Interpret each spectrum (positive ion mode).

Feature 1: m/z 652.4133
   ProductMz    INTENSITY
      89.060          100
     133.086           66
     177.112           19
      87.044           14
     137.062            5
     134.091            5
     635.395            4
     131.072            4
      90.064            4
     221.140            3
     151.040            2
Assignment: Level 3: C28H58O15 | [M+NH4]+ | HO-PEG14-OH or isomer | OCCOCCOCCOCCOCCOCCOCCOCCOCCOCCOCCOCCOCCOCCO. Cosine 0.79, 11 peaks. Observed at 2.5 min.
Assigned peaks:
87.044 C4H7O2+
89.060 C4H9O2+
133.086 C6H13O3+
177.112 C8H17O4+

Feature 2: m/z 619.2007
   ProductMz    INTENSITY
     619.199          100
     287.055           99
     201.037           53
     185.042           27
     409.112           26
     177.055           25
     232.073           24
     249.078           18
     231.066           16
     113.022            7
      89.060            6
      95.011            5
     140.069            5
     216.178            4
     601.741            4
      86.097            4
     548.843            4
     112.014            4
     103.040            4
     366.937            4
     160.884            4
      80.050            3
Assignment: C28H36NaO14+; most likely C28H36O14 as [M+Na]+. No structure assigned. Observed at 2.6 min.
Candidates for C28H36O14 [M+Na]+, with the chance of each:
COc1cc(C(O)C(COC2OC(CO)C(O)C(O)C2O)Oc2c(OC)cc(C=CCO)cc2OC)cc2c1OCO2 (in silico), p=0.07
COc1cc(C=CCO)cc(OC)c1OC(CO)C(=O)c1cc(OC)c(OC2OC(CO)C(O)C(O)C2O)c(OC)c1 (in silico), p=0.03
other, p=0.90
Assigned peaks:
89.060 C4H9O2+
95.011 C3H4NaO2+
113.022 C3H6NaO3+
177.055 C10H9O3+
185.042 C6H10NaO5+
201.037 C6H10NaO6+
231.066 C13H11O4+
232.073 C13H12O4+•
287.055 C15H11O6+
619.199 precursor

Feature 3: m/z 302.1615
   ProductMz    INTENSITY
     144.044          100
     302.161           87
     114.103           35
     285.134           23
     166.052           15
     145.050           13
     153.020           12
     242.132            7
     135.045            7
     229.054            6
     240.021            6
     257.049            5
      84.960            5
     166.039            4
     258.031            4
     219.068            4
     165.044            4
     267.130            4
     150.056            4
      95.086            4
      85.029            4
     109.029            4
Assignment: C15H20N5O2+; most likely C15H19N5O2 as [M+H]+. No structure assigned. Observed at 2.5 min.
Candidates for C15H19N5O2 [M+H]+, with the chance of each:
N=C(N)NCCCCNC(=O)C(=O)c1c[nH]c2ccccc12 (in silico), p=0.19
other, p=0.81
Assigned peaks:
114.103 C5H12N3+
135.045 C8H7O2+
144.044 C9H6NO+
166.052 C11H6N2+•
285.134 C15H17N4O2+
302.161 precursor

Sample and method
Sample origin: Zea mays with Bacillus subtilis
Instrument: Q-Exactive
Preparation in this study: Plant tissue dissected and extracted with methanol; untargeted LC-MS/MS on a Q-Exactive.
Extract: methanol
Treatment: Bacillus subtilis inoculation
Material: corn plant tissue
Title: Corn-Bacillus Interaction V
Keywords: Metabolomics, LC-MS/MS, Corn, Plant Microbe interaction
